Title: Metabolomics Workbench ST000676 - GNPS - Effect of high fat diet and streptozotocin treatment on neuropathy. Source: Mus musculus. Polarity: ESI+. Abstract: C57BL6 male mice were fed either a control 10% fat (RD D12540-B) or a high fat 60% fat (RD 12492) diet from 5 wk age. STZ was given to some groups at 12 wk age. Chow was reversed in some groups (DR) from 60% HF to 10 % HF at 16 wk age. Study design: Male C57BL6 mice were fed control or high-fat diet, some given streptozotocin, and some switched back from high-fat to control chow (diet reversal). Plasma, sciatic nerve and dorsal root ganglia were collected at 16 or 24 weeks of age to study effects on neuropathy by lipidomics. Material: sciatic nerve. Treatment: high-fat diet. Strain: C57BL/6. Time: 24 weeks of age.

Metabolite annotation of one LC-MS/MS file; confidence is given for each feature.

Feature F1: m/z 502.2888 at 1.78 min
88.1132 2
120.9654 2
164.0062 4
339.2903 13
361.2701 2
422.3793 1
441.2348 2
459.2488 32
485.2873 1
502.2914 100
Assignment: C23H46NO7P, seen as [M+Na]+: LPE 18:1. The chain is known only by its carbons and double bonds. Class: lysophosphatidylethanolamine.
Annotated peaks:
  502.2914 precursor
  459.2488 C21H41NaO7P+
  441.2348 C21H39NaO6P+
  361.2701 C21H38NaO3+
  339.2903 C21H39O3+

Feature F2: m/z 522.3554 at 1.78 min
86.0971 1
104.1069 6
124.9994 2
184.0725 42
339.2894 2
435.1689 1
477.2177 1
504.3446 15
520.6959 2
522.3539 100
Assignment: Lipid: LPC 18:1 (C26H52NO7P, [M+H]+).
Annotated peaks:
  522.3539 precursor
  504.3446 C26H51NO6P+
  339.2894 C21H39O3+
  184.0725 C5H15NO4P+
  124.9994 C2H6O4P+
  104.1069 C5H14NO+

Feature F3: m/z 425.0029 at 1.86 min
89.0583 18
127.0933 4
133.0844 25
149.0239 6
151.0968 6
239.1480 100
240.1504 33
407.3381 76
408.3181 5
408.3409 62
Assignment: No annotation.

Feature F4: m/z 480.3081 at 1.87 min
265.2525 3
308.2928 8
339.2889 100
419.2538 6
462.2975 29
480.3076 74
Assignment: LPE 18:1, C23H46NO7P, [M+H]+; lysophosphatidylethanolamine by its class-specific fragments.
Annotated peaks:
  480.3076 precursor
  462.2975 C23H45NO6P+
  419.2538 C21H40O6P+
  339.2889 C21H39O3+
  308.2928 C20H38NO+

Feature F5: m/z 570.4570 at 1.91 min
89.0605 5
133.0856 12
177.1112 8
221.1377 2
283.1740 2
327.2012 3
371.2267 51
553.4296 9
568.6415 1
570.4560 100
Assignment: C29H64NO9+; most likely C29H60O9 as [M+NH4]+. No structure assigned. Likely class: Organooxygen compounds.
Annotated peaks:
  570.4560 precursor
  553.4296 C29H61O9+
  371.2267 C16H35O9+
  327.2012 C14H31O8+
  283.1740 C12H27O7+
  221.1377 C10H21O5+
  177.1112 C8H17O4+
  133.0856 C6H13O3+
  89.0605 C4H9O2+
Chance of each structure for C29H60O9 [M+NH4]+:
  0.23 CCCCCCCCCCCC(C)OCCOCCOCCOCCOCCOCCOCCOCCO
  0.06 CCCCCCCCCCCCCOCCOCCOCCOCCOCCOCCOCCOCCO
  0.03 CCCCCCC(CCCCCC)OCCOCCOCCOCCOCCOCCOCCOCCO (in silico)
  0.68 not listed

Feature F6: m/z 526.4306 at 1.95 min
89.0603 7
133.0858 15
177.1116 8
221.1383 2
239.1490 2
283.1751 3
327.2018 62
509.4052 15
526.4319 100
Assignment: C27H60NO8+; most likely C27H56O8 as [M+NH4]+. No structure assigned.
Annotated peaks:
  526.4319 precursor
  509.4052 C27H57O8+
  327.2018 C14H31O8+
  283.1751 C12H27O7+

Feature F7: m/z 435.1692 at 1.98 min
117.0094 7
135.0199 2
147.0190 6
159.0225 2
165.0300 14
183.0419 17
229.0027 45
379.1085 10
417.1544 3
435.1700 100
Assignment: C19H33O7P2+; most likely C19H32O7P2 as [M+H]+. No structure assigned. Likely class: Benzene and substituted derivatives.
Annotated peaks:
  435.1700 precursor
  379.1085 C15H25O7P2+
  165.0300 C5H10O4P+
  147.0190 C5H8O3P+
  135.0199 C4H8O3P+
Chance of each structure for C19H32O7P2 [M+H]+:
  0.20 CC(C)(C)c1ccc(OP2OCC(CO)(COP(O)O)CO2)c(C(C)(C)C)c1 (in silico)
  0.80 not listed

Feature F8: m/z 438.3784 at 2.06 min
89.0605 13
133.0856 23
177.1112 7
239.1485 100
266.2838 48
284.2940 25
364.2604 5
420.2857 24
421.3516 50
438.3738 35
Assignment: C23H52NO6+; most likely C23H48O6 as [M+NH4]+. No structure assigned.
Annotated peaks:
  438.3738 precursor
  421.3516 C23H49O6+
  239.1485 C10H23O6+
Chance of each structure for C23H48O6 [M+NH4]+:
  0.20 2-[2-[2-[2-(2-tridecoxyethoxy)ethoxy]ethoxy]ethoxy]ethanol, CCCCCCCCCCCCCOCCOCCOCCOCCOCCO
  0.08 CCCCCCCCCCCC(C)OCCOCCOCCOCCOCCO (in silico)
  0.03 CC(C)CC(C)CCCC(C)CCOCCOCCOCCOCCOCCO
  0.69 not listed

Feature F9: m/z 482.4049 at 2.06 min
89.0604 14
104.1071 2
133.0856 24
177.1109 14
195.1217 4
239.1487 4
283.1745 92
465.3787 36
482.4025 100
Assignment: C25H56NO7+; most likely C25H52O7 as [M+NH4]+. No structure assigned.
Annotated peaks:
  482.4025 precursor
  465.3787 C25H53O7+
  283.1745 C12H27O7+
  239.1487 C10H23O6+
Chance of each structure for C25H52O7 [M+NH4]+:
  0.22 CCCCCCCCCCCCCOCCOCCOCCOCCOCCOCCO
  0.10 CCCCCCCCCCCC(C)OCCOCCOCCOCCOCCOCCO (in silico)
  0.68 not listed

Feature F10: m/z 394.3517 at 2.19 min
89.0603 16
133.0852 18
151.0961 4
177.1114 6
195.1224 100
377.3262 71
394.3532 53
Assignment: C21H48NO5+; most likely C21H44O5 as [M+NH4]+. No structure assigned. Likely class: Organooxygen compounds.
Annotated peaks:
  394.3532 precursor
  377.3262 C21H45O5+
  195.1224 C8H19O5+
  151.0961 C6H15O4+
Chance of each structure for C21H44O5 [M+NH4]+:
  0.26 2-[2-[2-(2-tridecoxyethoxy)ethoxy]ethoxy]ethanol, CCCCCCCCCCCCCOCCOCCOCCOCCO
  0.03 2-[2-[2-[2-(11-methyldodecoxy)ethoxy]ethoxy]ethoxy]ethanol, CC(C)CCCCCCCCCCOCCOCCOCCOCCO
  0.71 not listed

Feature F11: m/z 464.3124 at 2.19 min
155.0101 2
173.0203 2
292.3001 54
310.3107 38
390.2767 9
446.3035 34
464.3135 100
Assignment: Lipid LPE O-18:2 (C23H46NO6P, [M+H]+); chains and positions are not fixed.
Annotated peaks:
  464.3135 precursor
  446.3035 C23H45NO5P+
  390.2767 C20H41NO4P+
  310.3107 C20H40NO+
  292.3001 C20H38N+
  155.0101 C3H8O5P+

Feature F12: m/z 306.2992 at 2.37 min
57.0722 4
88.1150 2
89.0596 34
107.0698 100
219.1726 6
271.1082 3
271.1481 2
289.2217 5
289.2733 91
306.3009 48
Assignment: C17H40NO3+; most likely C17H36O3 as [M+NH4]+. No structure assigned. Likely class: Organooxygen compounds.
Annotated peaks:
  306.3009 precursor
  289.2733 C17H37O3+
  107.0698 C4H11O3+
Chance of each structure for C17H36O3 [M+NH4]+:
  0.44 2-(2-tridecoxyethoxy)ethanol, CCCCCCCCCCCCCOCCOCCO
  0.03 2-[2-(11-methyldodecoxy)ethoxy]ethanol, CC(C)CCCCCCCCCCOCCOCCO
  0.53 not listed

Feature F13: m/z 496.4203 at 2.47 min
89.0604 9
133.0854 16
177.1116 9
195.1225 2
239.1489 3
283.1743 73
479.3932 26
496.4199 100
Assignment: C26H58NO7+; most likely C26H54O7 as [M+NH4]+. No structure assigned.
Annotated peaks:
  496.4199 precursor
  479.3932 C26H55O7+
  283.1743 C12H27O7+
Chance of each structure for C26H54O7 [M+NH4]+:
  0.30 3,6,9,12,15,18-Hexaoxadotriacontan-1-ol, CCCCCCCCCCCCCCOCCOCCOCCOCCOCCOCCO
  0.07 CCCCCCCCCCCCC(C)OCCOCCOCCOCCOCCOCCO (in silico)
  0.63 not listed

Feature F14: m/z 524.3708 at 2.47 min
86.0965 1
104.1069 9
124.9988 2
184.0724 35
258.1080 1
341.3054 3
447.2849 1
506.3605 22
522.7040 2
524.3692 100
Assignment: lysophosphatidylcholine; LPC 18:0; C26H54NO7P; [M+H]+. The spectrum gives chain length, not branching or attachment site.
Annotated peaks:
  524.3692 precursor
  506.3605 C26H53NO6P+
  341.3054 C21H41O3+
  184.0724 C5H15NO4P+
  124.9988 C2H6O4P+
  104.1069 C5H14NO+
  86.0965 C5H12N+

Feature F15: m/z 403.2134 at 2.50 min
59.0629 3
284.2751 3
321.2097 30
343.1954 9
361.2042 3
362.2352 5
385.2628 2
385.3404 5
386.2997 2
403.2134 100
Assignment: No annotation.

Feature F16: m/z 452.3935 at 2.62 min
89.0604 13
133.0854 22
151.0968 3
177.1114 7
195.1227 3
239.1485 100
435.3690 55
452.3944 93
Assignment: C24H54NO6+; most likely C24H50O6 as [M+NH4]+. No structure assigned. Likely class: Organooxygen compounds.
Annotated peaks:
  452.3944 precursor
  435.3690 C24H51O6+
  239.1485 C10H23O6+
Chance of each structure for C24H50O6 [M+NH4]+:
  0.43 CCCCCCCCCCCCCCOCCOCCOCCOCCOCCO
  0.05 CCCCCCCCCCCCC(C)OCCOCCOCCOCCOCCO (in silico)
  0.52 not listed

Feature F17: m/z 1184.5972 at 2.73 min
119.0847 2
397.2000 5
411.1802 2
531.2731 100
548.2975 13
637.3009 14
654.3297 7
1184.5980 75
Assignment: No annotation.

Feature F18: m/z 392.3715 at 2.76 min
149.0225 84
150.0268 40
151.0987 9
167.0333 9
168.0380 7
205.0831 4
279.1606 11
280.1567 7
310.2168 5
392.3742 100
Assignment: Not annotated.

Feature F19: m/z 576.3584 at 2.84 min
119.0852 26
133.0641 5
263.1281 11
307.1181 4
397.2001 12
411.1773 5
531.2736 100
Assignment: No annotation.

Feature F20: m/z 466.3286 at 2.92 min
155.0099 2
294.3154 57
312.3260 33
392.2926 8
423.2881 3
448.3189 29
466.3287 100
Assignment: C23H49NO6P+; most likely C23H48NO6P as [M+H]+. No structure assigned. Likely class: Glycerophospholipids.
Annotated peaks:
  466.3287 precursor
  448.3189 C23H47NO5P+
  423.2881 C21H44O6P+
  392.2926 C20H43NO4P+
  312.3260 C20H42NO+
  294.3154 C20H40N+
  155.0099 C3H8O5P+

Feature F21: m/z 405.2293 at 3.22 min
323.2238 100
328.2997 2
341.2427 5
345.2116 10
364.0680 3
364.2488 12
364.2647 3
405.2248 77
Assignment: Unassigned.

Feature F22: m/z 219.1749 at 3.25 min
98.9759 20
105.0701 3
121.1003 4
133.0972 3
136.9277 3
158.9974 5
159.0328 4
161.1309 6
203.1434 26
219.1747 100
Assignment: Composition C15H23O+; not identified further.
Annotated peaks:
  219.1747 precursor
  203.1434 C14H19O+
  161.1309 C12H17+
  121.1003 C9H13+
  105.0701 C8H9+
Chance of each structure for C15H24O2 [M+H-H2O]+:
  0.30 3,5-Di-tert-butyl-4-hydroxybenzyl alcohol, CC(C)(C)c1cc(CO)cc(C(C)(C)C)c1O
  0.70 not listed

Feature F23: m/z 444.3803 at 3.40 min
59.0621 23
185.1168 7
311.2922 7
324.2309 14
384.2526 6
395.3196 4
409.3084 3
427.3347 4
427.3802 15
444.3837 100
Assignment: Unknown.

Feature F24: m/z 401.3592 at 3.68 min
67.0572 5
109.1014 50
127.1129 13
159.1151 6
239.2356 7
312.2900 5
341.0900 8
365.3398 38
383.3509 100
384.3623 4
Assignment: C24H49O4+; most likely C24H48O4 as [M+H]+. No structure assigned. Likely class: Fatty Acyls.
Annotated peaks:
  383.3509 C24H47O3+
  365.3398 C24H45O2+
  239.2356 C16H31O+
  109.1014 C8H13+

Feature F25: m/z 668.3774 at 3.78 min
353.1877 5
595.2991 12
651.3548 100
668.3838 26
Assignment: No annotation.

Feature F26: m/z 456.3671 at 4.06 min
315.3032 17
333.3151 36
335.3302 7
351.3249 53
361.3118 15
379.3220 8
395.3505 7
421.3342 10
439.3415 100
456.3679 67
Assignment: C26H50NO5+; most likely C26H46O5 as [M+NH4]+. No structure assigned. Likely class: Fatty Acyls.
Annotated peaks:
  456.3679 precursor
  439.3415 C26H47O5+
  395.3505 C25H47O3+
  379.3220 C24H43O3+
  351.3249 C23H43O2+
  335.3302 C23H43O+
  333.3151 C23H41O+
  315.3032 C23H39+
Chance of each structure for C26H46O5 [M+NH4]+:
  0.46 CCCCCCCCCCCCCCCCCC=C1CC(CO)(COC(C)=O)OC1=O
  0.54 not listed

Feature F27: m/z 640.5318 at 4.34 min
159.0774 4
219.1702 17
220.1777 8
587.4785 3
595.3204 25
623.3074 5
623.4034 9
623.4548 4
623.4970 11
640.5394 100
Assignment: Not annotated.

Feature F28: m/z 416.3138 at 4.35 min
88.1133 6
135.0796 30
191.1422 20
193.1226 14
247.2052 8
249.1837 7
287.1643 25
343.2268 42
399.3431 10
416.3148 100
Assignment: Composition C26H42NO3+; not identified further. Likely class: Benzene and substituted derivatives.
Annotated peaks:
  416.3148 precursor
  343.2268 C22H31O3+
  287.1643 C18H23O3+
  249.1837 C16H25O2+
  247.2052 C17H27O+
  193.1226 C12H17O2+
  191.1422 C13H19O+
  135.0796 C9H11O+
Chance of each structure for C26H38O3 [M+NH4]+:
  0.11 CC(C)(C)c1ccc(OCCCOCCCOc2ccc(C(C)(C)C)cc2)cc1 (in silico)
  0.89 not listed

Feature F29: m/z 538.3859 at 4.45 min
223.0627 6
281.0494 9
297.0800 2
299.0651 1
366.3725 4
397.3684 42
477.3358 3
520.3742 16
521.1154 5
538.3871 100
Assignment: lysophosphatidylethanolamine; LPE 22:0; C27H56NO7P; [M+H]+. Branching and the place of the chain on the backbone are not determined.
Annotated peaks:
  538.3871 precursor
  520.3742 C27H55NO6P+
  477.3358 C25H50O6P+
  397.3684 C25H49O3+
  366.3725 C24H48NO+

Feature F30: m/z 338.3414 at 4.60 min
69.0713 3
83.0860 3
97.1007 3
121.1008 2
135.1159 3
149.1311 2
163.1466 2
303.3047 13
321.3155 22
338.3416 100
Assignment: C22H43NO, seen as [M+H]+: FA 22:1 amide. The chain is known only by its carbons and double bonds.
Annotated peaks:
  338.3416 precursor
  321.3155 C22H41O+
  303.3047 C22H39+
  163.1466 C12H19+
  149.1311 C11H17+
  135.1159 C10H15+
  121.1008 C9H13+
  97.1007 C7H13+
  83.0860 C6H11+

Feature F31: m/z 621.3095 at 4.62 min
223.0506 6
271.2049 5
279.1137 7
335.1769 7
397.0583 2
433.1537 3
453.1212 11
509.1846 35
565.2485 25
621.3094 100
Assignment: C33H51O7P2+; most likely C33H50O7P2 as [M+H]+. No structure assigned. Likely class: Benzene and substituted derivatives.
Annotated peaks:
  621.3094 precursor
  565.2485 C29H43O7P2+
  509.1846 C25H35O7P2+
  453.1212 C21H27O7P2+
  433.1537 C19H31O7P2+
  397.0583 C17H19O7P2+
  279.1137 C15H20O3P+
  271.2049 C19H27O+
  223.0506 C11H12O3P+
Chance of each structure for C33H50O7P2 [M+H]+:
  0.30 CC(C)(C)c1ccc(OP2OCC3(CO2)COP(=O)(Oc2ccc(C(C)(C)C)cc2C(C)(C)C)OC3)c(C(C)(C)C)c1
  0.04 CC(C)(C)c1ccc(OP2(=O)OCC3(CO2)COP(=O)(c2ccc(C(C)(C)C)cc2C(C)(C)C)OC3)c(C(C)(C)C)c1 (in silico)
  0.66 not listed

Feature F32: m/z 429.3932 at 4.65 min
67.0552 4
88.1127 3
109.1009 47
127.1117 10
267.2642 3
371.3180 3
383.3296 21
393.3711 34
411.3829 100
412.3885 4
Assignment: C26H53O4+; most likely C26H52O4 as [M+H]+. No structure assigned. Likely class: Fatty Acyls.
Annotated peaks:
  411.3829 C26H51O3+
  393.3711 C26H49O2+
  127.1117 C8H15O+
  109.1009 C8H13+

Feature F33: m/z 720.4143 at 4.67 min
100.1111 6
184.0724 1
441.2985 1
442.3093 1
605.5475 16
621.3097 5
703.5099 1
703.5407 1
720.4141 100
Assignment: No annotation.

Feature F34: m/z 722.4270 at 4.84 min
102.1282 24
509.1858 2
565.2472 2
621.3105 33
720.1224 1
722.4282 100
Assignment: No annotation.

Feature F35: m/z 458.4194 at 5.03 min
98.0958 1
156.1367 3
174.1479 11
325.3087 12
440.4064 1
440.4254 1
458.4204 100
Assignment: Composition C27H56NO4+; not identified further. Likely class: Fatty Acyls.
Annotated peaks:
  458.4204 precursor
  440.4064 C27H54NO3+
  325.3087 C21H41O2+
  174.1479 C9H20NO2+
  156.1367 C9H18NO+
  98.0958 C6H12N+

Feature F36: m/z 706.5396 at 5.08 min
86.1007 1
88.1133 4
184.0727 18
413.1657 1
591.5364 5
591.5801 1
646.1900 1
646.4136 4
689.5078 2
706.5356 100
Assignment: Fragments are those of a phosphatidylcholine. Mass fits PC 30:0, C38H76NO8P, as [M+H]+. Sum composition; the individual chains are not resolved.
Annotated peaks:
  706.5356 precursor
  689.5078 C38H74O8P+
  184.0727 C5H15NO4P+

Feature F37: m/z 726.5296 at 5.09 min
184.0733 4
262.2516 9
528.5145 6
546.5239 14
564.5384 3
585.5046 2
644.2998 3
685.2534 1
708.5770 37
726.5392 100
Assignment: Unassigned.

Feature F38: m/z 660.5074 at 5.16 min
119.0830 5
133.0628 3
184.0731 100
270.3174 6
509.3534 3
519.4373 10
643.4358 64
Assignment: Unassigned.
